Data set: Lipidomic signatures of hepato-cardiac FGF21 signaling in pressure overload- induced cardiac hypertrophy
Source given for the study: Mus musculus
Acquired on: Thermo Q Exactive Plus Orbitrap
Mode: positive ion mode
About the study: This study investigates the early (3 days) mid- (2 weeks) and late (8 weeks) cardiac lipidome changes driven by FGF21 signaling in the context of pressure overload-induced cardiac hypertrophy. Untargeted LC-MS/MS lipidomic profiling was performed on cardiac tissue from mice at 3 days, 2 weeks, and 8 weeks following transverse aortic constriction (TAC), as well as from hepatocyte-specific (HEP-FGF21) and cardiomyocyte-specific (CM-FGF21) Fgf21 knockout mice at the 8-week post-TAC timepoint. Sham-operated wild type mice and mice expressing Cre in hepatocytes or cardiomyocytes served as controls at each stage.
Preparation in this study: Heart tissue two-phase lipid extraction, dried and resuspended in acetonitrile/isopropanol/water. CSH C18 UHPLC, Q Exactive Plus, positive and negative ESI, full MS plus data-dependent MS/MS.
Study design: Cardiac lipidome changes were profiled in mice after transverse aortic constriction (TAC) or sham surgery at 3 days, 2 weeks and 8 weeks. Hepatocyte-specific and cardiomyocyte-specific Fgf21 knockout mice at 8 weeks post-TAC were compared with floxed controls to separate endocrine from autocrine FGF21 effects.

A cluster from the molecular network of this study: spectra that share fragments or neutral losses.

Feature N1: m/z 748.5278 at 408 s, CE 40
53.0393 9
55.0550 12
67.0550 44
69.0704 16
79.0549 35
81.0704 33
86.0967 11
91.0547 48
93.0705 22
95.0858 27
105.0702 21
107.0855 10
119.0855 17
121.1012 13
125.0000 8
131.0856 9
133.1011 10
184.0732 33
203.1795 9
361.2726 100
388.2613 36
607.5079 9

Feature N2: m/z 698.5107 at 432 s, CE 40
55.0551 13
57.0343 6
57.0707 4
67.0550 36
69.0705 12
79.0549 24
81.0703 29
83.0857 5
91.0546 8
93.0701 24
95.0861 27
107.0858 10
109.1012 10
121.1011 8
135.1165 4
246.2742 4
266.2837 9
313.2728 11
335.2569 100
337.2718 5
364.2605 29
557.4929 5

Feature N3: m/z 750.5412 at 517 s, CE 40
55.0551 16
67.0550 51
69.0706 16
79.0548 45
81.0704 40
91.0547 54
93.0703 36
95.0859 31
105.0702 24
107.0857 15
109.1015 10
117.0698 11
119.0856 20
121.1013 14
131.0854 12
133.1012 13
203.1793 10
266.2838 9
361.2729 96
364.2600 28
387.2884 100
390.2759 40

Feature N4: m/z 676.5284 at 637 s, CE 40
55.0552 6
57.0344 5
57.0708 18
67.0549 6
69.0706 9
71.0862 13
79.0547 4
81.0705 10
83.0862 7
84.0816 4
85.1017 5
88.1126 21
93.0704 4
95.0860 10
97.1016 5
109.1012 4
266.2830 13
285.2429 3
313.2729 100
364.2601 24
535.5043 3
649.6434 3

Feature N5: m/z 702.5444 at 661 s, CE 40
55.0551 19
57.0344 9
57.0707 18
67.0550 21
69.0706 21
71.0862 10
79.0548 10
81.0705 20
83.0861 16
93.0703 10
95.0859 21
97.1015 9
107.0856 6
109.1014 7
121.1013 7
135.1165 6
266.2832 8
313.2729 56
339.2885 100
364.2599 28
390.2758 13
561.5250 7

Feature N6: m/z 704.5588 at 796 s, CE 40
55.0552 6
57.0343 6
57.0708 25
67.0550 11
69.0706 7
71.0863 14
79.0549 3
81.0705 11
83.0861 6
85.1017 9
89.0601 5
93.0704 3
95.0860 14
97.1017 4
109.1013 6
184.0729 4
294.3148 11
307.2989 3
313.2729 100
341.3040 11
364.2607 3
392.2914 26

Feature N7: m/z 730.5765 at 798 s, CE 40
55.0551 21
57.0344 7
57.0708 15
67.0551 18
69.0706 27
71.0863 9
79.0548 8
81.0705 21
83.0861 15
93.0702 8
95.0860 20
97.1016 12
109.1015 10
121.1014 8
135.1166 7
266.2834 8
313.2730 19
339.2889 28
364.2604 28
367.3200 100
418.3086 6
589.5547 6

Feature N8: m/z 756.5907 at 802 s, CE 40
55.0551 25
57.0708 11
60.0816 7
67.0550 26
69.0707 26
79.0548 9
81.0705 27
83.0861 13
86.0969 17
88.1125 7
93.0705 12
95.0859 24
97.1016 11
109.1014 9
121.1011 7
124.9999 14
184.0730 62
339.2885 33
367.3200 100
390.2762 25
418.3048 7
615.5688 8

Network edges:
N5 to N7: +28.0322, +C2H4
N7 to N8: +26.0141, +C2H2
N4 to N7: +54.0482, +C4H6
N5 to N3: +47.9968, +C4
N2 to N5: +4.0337, +H4
N4 to N6: +28.0304, +C2H4
N1 to N3: +2.0134, +H2

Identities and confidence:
N7: Lipid PE O-36:2 (C41H80NO7P, [M+H]+); chains and positions are not fixed.
N5: Lipid PE O-34:2 (C39H76NO7P, [M+H]+); chains and positions are not fixed.
N8: The ion is C43H83NO7P+. Class: Glycerophospholipids.
N4: C37H75NO7P+; most likely C37H74NO7P as [M+H]+. No structure assigned. Class: Glycerophospholipids.
N3: Tentative: PE O-38:6 (C43H76NO7P, [M+H]+). Only the total of carbons and double bonds is known.
N2: C39H73NO7P+; most likely C39H72NO7P as [M+H]+. No structure assigned. Class: Glycerophospholipids.
N6: Lipid PE O-34:1 (C39H78NO7P, [M+H]+); chains and positions are not fixed.
N1: Peaks explained: 388.2613 C20H39NO4P+, 361.2726 C23H37O3+, 91.0547 C7H7+, 67.0550 C5H7+. The ion is C43H75NO7P+. Class: Glycerophospholipids. Confidence 0.99.
